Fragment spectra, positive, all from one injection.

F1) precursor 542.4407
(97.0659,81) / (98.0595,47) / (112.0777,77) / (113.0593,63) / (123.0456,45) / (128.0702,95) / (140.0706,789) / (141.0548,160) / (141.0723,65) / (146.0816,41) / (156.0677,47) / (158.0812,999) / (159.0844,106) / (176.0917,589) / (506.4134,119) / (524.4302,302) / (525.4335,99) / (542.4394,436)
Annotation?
Peaks explained: 158.0812 C7H12NO3+, 140.0706 C7H10NO2+. Level 4: C31H59NO6 | [M+H]+. Retention time: 8.5 min.

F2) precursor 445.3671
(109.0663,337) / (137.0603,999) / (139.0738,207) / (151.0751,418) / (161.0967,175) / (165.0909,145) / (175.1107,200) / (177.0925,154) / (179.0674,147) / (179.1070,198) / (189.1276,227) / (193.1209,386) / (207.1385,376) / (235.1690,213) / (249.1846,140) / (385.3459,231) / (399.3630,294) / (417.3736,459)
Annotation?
Fragments: 417.3736 C28H49O2+, 399.3630 C28H47O+, 385.3459 C27H45O+, 207.1385 C13H19O2+, 151.0751 C9H11O2+, 137.0603 C8H9O2+. Best ion formula, uncertain: C29H49O3+. Retention time: 8.7 min.

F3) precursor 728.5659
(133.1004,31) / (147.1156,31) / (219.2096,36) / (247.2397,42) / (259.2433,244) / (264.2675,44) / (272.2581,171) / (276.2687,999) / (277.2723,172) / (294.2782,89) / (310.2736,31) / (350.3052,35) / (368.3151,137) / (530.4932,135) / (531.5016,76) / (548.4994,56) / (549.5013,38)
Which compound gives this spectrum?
Assigned ions: 530.4932 C35H64NO2+, 368.3151 C22H42NO3+, 294.2782 C19H36NO+, 276.2687 C19H34N+, 272.2581 C16H34NO2+, 264.2675 C18H34N+. Lipid HexCer 35:2;O3 (C41H77NO9, [M+H]+); chains and positions are not fixed. Retention time: 8.8 min.

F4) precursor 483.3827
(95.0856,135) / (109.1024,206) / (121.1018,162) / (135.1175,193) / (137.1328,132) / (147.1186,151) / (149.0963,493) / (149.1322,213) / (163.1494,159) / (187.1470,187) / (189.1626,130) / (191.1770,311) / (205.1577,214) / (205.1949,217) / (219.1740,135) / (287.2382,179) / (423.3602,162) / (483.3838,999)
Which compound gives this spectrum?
Main product ions: 205.1949 C15H25+, 205.1577 C14H21O+, 149.1322 C11H17+, 149.0963 C10H13O+. Ion C32H51O3+, likely [M+H]+ of C32H50O3; structure open. Retention time: 8.9 min.

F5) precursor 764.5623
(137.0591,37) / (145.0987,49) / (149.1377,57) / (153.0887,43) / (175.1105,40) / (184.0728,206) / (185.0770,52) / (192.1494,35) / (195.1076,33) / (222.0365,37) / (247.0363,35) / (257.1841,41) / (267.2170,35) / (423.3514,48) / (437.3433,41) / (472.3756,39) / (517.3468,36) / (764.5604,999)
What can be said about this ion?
Fragments: 437.3433 C30H45O2+, 247.0363 C9H12O6P+, 184.0728 C5H15NO4P+, 137.0591 C8H9O2+. [M+H]+ of PC O-36:6, C44H78NO7P (rule-based lipid annotation). Retention time: 9.1 min.

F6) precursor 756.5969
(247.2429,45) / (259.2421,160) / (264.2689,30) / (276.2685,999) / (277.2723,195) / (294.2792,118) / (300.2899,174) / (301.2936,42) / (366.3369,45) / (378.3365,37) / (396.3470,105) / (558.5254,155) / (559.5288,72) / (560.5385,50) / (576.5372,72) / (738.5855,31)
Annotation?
Fragment formulas: 300.2899 C18H38NO2+, 276.2685 C19H34N+. Ion C43H82NO9+, likely [M+H]+ of C43H81NO9; structure open. Class: Sphingolipids. Retention time: 9.3 min.

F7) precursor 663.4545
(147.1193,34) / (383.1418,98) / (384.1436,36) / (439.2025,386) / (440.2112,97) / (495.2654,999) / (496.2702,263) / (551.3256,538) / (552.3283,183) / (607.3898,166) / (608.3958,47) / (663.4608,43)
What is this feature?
The precursor loses C4H8 (butene) to 607.3898. Tris(2,4-di-tert-butylphenyl)phosphate, C42H63O4P, [M+H]+, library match (level 2). SMILES CC(C)(C)c1ccc(OP(=O)(Oc2ccc(C(C)(C)C)cc2C(C)(C)C)Oc2ccc(C(C)(C)C)cc2C(C)(C)C)c(C(C)(C)C)c1. Belongs to Organic acids and derivatives / Organic phosphoric acids and derivatives. Retention time: 10.3 min.

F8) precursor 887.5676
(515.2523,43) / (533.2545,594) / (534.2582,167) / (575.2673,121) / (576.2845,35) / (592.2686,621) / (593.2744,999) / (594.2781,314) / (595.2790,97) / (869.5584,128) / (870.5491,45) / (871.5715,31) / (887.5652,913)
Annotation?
Assigned ions: 593.2744 C35H37N4O5+, 592.2686 C37H38NO6+. Ion C55H75N4O6+, likely [M+H]+ of C55H74N4O6; structure open. Class: Tetrapyrroles and derivatives. Retention time: 10.6 min.

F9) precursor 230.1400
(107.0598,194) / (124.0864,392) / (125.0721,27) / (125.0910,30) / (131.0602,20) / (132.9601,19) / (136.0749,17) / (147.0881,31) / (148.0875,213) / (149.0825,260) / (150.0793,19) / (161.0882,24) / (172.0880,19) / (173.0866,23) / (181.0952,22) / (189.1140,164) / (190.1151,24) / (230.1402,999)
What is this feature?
Assigned ions: 149.0825 C7H9N4+, 124.0864 C6H10N3+. The ion is C12H16N5+. Class: Diazines. Retention time: 12.3 min.

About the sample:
Sample origin: Atta texana
Mass spectrometer: maXis
Study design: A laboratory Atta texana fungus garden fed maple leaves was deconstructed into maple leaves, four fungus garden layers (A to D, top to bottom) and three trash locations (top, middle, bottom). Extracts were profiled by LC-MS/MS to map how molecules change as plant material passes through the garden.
This injection: extract: dichloromethane-methanol (2:1); material: fungus garden; method: C18 reversed phase LC, maXis Q-TOF, ESI positive; setting: fungus garden layer B
Data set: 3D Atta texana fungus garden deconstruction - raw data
